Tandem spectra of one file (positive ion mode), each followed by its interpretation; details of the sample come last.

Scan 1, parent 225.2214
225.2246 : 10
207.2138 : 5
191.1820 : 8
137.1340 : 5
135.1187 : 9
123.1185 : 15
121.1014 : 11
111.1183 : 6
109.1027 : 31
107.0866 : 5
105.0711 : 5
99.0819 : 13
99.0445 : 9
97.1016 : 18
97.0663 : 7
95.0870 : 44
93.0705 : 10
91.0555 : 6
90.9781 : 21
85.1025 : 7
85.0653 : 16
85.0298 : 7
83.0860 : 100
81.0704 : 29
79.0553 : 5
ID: Fragment formulas: 109.1027 C8H13+, 95.0870 C7H11+, 83.0860 C6H11+, 81.0704 C6H9+. Ion formula C15H29O+; adduct and structure open. (p = 0.99). Eluted at 6.2 min.

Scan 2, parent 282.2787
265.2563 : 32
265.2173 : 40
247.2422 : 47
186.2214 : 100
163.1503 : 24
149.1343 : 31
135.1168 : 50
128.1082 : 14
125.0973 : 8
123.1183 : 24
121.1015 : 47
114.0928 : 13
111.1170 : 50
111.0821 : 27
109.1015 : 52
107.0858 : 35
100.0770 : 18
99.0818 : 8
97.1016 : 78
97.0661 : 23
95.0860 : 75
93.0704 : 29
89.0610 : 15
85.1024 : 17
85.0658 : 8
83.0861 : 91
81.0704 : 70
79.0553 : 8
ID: C18H36NO+ fits the precursor and fragments; [M+H]+ of C18H35NO. Structure not assigned. Eluted at 6.3 min.

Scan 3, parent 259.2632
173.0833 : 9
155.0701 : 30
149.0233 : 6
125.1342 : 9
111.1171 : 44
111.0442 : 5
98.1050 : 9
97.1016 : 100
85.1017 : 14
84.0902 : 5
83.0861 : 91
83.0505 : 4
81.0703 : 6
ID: Ion C16H35O2+, likely [M+H]+ of C16H34O2; structure open. (p = 0.95). Eluted at 6.3 min.
Ranked candidates for C16H34O2 [M+H]+: 1,16-Hexadecanediol, OCCCCCCCCCCCCCCCCO (12%); hexadecane-1,15-diol, CC(O)CCCCCCCCCCCCCCO (5%); hexadecane-1,9-diol, CCCCCCCC(O)CCCCCCCCO (in silico) (4%); hexadecane-1,12-diol, CCCCC(O)CCCCCCCCCCCO (4%); hexadecane-1,6-diol, CCCCCCCCCCC(O)CCCCCO (in silico) (3%); none of these (72%)

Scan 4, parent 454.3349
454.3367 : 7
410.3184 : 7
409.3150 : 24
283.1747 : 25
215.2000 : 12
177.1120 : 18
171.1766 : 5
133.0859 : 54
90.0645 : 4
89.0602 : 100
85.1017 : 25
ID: Ion C22H48NO8+, likely [M+NH4]+ of C22H44O8; structure open. Class: Carboxylic acids and derivatives. (p = 0.93). Eluted at 6.3 min.
Ranked candidates for C22H44O8 [M+NH4]+: CCCCCCCCCOCCOCCOCCOCCOCCOCCOC=O (in silico) (14%); none of these (86%)

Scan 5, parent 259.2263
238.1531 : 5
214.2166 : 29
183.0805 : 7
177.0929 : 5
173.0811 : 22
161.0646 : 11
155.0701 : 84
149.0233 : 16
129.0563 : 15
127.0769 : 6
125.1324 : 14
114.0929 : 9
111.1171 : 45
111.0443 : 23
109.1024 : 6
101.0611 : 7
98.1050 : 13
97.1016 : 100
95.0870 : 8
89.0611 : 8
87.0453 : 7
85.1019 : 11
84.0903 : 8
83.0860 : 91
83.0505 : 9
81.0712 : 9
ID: Ion C15H31O3+, likely [M+H]+ of C15H30O3; structure open. (p = 0.93). Eluted at 6.5 min.
Ranked candidates for C15H30O3 [M+H]+: 13-hydroxytridecyl acetate, CC(=O)OCCCCCCCCCCCCCO (12%); none of these (88%)

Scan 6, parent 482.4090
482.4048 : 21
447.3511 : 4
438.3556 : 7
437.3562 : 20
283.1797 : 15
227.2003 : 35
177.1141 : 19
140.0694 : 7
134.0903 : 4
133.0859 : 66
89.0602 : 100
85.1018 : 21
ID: Ion C25H56NO7+, likely [M+NH4]+ of C25H52O7; structure open. Class: Organooxygen compounds. (p = 0.92). Eluted at 6.6 min.
Ranked candidates for C25H52O7 [M+NH4]+: CCCCCCCCCCCCCOCCOCCOCCOCCOCCOCCO (30%); CC(C)CCCCCCCCCCOCCOCCOCCOCCOCCOCCO (9%); none of these (61%)

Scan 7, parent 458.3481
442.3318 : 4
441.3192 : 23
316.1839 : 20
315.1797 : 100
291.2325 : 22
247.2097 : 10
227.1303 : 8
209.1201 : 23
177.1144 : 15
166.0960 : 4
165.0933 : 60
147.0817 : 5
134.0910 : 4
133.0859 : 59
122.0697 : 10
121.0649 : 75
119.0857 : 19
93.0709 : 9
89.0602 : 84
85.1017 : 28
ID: Ion formula C25H48NO6+; adduct and structure open. (p = 1.00). Eluted at 6.8 min.

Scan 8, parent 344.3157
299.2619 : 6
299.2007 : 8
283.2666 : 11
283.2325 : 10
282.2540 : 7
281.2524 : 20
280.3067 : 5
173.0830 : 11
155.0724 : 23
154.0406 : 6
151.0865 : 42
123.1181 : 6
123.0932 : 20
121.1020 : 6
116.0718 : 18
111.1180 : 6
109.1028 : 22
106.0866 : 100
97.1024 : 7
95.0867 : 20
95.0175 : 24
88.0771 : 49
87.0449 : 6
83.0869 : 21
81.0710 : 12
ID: Ion formula C20H42NO3+; adduct and structure open. (p = 1.00). Eluted at 7.0 min.
Ranked candidates for C20H41NO3 [M+H]+: N,N-bis(2-hydroxyethyl)hexadecanamide, CCCCCCCCCCCCCCCC(=O)N(CCO)CCO (24%); none of these (76%)

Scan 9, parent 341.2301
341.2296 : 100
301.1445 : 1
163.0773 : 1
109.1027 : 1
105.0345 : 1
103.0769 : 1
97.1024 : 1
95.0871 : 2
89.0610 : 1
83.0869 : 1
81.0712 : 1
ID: Ion C17H34NaO5+, likely [M+Na]+ of C17H34O5; structure open. Class: Carboxylic acids and derivatives. Another ion of the same compound would help confirm this. (p = 0.92). Eluted at 7.0 min.

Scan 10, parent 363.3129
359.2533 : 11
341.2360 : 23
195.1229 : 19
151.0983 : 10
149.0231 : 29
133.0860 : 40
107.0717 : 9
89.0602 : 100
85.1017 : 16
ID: Assigned ions: 195.1229 C8H19O5+, 151.0983 C6H15O4+, 107.0717 C4H11O3+, 85.1017 C6H13+. Ion C20H43O5+, likely [M+H]+ of C20H42O5; structure open. Class: Organooxygen compounds. (p = 0.92). Eluted at 7.0 min.
Ranked candidates for C20H42O5 [M+H]+: 3,6,9,12-Tetraoxatetracosan-1-ol, CCCCCCCCCCCCOCCOCCOCCOCCO (30%); 2-[2-[2-(2-dodecan-2-yloxyethoxy)ethoxy]ethoxy]ethanol, CCCCCCCCCCC(C)OCCOCCOCCOCCO (8%); none of these (62%)

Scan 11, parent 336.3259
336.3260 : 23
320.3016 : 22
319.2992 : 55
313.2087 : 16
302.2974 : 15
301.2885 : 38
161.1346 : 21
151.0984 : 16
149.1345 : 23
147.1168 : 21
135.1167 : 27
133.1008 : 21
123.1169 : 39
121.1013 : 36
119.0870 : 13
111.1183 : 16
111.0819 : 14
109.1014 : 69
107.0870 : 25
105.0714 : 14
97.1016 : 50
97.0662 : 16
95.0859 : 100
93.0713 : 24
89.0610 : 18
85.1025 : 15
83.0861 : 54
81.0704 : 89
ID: Fragments: 109.1014 C8H13+, 95.0859 C7H11+, 81.0704 C6H9+. Ion C22H42NO+, likely [M+H]+ of C22H41NO; structure open. (p = 0.94). Eluted at 7.2 min.

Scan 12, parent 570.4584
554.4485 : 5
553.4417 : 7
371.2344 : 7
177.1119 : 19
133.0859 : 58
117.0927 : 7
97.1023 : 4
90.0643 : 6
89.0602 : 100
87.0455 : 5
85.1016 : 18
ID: Assigned ions: 177.1119 C8H17O4+, 133.0859 C6H13O3+, 117.0927 C6H13O2+, 89.0602 C4H9O2+, 87.0455 C4H7O2+, 85.1016 C6H13+. Ion C29H64NO9+, likely [M+NH4]+ of C29H60O9; structure open. Class: Organooxygen compounds. (p = 0.93). Eluted at 7.3 min.
Ranked candidates for C29H60O9 [M+NH4]+: CCCCCCCCCCCC(C)OCCOCCOCCOCCOCCOCCOCCOCCO (26%); CCCCCCCCCCCCCOCCOCCOCCOCCOCCOCCOCCOCCO (14%); CCCCCCCCCCC(CC)OCCOCCOCCOCCOCCOCCOCCOCCO (in silico) (4%); CCCCCCC(CCCCCC)OCCOCCOCCOCCOCCOCCOCCOCCO (in silico) (3%); none of these (53%)

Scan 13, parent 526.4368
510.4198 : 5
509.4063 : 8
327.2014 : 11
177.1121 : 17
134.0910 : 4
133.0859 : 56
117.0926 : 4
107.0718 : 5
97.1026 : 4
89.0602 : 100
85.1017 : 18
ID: Ion C27H60NO8+, likely [M+NH4]+ of C27H56O8; structure open. Class: Organooxygen compounds. (p = 0.96). Eluted at 7.3 min.
Ranked candidates for C27H56O8 [M+NH4]+: CCCCCCCCCCCCCOCCOCCOCCOCCOCCOCCOCCO (30%); CC(C)CCCCCCCCCCOCCOCCOCCOCCOCCOCCOCCO (16%); none of these (54%)

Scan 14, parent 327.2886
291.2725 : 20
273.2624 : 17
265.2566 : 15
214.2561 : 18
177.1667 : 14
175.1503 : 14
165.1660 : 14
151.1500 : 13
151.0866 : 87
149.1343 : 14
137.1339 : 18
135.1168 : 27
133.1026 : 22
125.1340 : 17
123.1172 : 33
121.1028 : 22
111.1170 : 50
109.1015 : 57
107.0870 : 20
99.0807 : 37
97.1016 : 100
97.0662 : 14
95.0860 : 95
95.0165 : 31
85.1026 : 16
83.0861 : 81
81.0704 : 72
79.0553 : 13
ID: Ion formula C20H39O3+; adduct and structure open. (p = 0.99). Eluted at 7.7 min.

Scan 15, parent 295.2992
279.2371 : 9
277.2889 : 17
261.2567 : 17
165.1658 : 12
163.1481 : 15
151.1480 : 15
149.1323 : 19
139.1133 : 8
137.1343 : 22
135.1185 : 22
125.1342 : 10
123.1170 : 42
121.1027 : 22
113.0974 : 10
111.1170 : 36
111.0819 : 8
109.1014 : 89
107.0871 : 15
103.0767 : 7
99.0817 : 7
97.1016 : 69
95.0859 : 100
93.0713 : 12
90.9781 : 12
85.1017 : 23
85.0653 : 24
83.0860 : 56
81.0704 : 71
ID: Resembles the [M+H]+ spectrum of Lactobacillic acid (CCCCCCC1CC1CCCCCCCCCC(=O)O, m/z 297.2788); the precursor differs by +CH2 -O. That gives C20H38O ([M+H]+). The link is tentative. Eluted at 7.9 min.

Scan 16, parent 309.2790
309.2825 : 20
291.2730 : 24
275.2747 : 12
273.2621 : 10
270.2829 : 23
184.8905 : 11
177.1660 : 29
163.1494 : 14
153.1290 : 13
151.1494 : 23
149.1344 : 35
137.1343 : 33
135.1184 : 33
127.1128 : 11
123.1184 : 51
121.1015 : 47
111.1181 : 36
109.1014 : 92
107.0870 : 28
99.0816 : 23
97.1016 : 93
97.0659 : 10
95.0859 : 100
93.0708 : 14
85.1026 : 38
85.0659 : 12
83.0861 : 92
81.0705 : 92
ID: Ion formula C20H37O2+; adduct and structure open. Class: Fatty Acyls. (p = 1.00). Eluted at 8.0 min.

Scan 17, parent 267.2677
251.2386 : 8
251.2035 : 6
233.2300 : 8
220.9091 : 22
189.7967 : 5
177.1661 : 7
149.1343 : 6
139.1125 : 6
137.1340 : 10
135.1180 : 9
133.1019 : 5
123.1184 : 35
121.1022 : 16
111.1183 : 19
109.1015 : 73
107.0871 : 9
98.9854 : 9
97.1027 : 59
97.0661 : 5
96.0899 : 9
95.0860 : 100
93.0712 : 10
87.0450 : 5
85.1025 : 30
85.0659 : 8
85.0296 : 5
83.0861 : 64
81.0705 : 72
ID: [M+H]+ of C18H34O. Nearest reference: FOH 18:2; the fit is partial. Class: fatty alcohol. Eluted at 8.0 min.

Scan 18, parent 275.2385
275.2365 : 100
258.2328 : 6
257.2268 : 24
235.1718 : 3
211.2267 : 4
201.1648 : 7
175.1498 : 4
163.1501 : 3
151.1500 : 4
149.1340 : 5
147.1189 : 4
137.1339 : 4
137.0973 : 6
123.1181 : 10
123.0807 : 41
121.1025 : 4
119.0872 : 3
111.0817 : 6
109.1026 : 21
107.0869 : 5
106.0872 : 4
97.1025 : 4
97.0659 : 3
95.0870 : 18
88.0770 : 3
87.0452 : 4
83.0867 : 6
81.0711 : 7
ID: Peaks explained: 257.2268 C19H29+, 123.1181 C9H15+, 123.0807 C8H11O+, 109.1026 C8H13+, 95.0870 C7H11+, 81.0711 C6H9+. Ion C19H31O+, likely [M+H]+ of C19H30O; structure open. (p = 0.78). Eluted at 8.1 min.
Ranked candidates for C19H30O [M+H]+: CC1(C)CCCC2(C)C1CCC1CC3CC12CCC3=O (9%); CC1=CCC2C(CCC3C(C)(C)CCCC23C)C(=O)C1 (3%); none of these (88%)

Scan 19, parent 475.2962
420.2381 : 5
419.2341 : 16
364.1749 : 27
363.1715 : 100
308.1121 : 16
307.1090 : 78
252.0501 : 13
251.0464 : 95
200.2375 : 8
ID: Ion C28H44O4P+, likely [M+H]+ of C28H43O4P; structure open. (p = 0.90). Eluted at 8.2 min.
Ranked candidates for C28H43O4P [M+H]+: bis(2,4-ditert-butylphenyl) hydrogen phosphate, CC(C)(C)c1ccc(OP(=O)(O)Oc2ccc(C(C)(C)C)cc2C(C)(C)C)c(C(C)(C)C)c1 (30%); bis(2,6-ditert-butylphenyl) hydrogen phosphate, CC(C)(C)c1cccc(C(C)(C)C)c1OP(=O)(O)Oc1c(C(C)(C)C)cccc1C(C)(C)C (7%); CC(C)(C)CC(C)(C)c1ccc(OP(=O)(O)Oc2ccc(C(C)(C)CC(C)(C)C)cc2)cc1 (4%); bis(3,5-ditert-butylphenyl) hydrogen phosphate, CC(C)(C)c1cc(OP(=O)(O)Oc2cc(C(C)(C)C)cc(C(C)(C)C)c2)cc(C(C)(C)C)c1 (3%); none of these (56%)

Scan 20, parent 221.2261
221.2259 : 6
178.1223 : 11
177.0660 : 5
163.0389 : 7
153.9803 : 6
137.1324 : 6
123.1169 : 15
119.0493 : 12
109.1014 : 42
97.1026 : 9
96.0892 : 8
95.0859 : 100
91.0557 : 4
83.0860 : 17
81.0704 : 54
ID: Peaks explained: 95.0859 C7H11+, 81.0704 C6H9+. Ion formula C16H29+; adduct and structure open. (p = 1.00). Eluted at 8.2 min.

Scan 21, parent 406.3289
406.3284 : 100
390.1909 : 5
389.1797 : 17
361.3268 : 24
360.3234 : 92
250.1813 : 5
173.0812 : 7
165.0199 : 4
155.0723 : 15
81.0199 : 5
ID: Ion C23H45NNaO3+, likely [M+Na]+ of C23H45NO3; structure open. Another ion of the same compound would help confirm this. (p = 0.92). Eluted at 8.4 min.

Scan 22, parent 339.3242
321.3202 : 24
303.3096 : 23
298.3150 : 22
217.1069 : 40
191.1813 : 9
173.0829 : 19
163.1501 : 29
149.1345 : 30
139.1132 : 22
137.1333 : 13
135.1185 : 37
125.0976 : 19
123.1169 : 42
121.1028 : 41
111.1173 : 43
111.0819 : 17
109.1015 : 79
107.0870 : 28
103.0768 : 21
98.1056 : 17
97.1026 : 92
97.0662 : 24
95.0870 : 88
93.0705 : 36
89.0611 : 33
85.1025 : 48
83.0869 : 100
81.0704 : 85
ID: Ion C22H43O2+, likely [M+H]+ of C22H42O2; structure open. (p = 0.74). Eluted at 8.9 min.

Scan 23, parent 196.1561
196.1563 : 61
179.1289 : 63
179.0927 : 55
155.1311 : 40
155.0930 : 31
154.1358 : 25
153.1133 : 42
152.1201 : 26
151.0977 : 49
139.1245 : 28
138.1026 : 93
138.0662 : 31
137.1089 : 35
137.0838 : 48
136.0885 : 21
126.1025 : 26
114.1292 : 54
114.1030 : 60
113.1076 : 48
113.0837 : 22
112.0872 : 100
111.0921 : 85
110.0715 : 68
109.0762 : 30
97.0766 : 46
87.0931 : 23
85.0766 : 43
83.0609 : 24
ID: Ion formula probably C9H18N5+. (p = 0.88). Eluted at 9.3 min.

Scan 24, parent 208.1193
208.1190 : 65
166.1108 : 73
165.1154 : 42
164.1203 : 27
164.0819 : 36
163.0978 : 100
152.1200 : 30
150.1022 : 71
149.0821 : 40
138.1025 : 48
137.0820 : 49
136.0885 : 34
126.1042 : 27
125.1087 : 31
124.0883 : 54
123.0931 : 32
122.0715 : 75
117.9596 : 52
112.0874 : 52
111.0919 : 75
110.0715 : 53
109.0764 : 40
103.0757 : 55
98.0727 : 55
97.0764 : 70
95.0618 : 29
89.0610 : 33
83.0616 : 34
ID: Ion formula C9H14N5O+; adduct and structure open. Another ion of the same compound would help confirm this. (p = 0.95). Eluted at 9.6 min.

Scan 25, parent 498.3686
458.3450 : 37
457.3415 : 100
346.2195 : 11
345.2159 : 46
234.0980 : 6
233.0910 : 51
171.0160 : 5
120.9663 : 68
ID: Ion formula C26H54NNaO4P+; adduct and structure open. Another ion of the same compound would help confirm this. (p = 0.93). Eluted at 9.7 min.

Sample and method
Source: Homo sapiens
MS platform: Q Exactive
Preparation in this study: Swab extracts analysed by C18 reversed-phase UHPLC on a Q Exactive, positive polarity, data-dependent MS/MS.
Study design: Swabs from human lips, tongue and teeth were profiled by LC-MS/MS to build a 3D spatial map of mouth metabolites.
Method: C18 RP-UHPLC, Q Exactive, positive mode
Material: mouth swab
Dataset: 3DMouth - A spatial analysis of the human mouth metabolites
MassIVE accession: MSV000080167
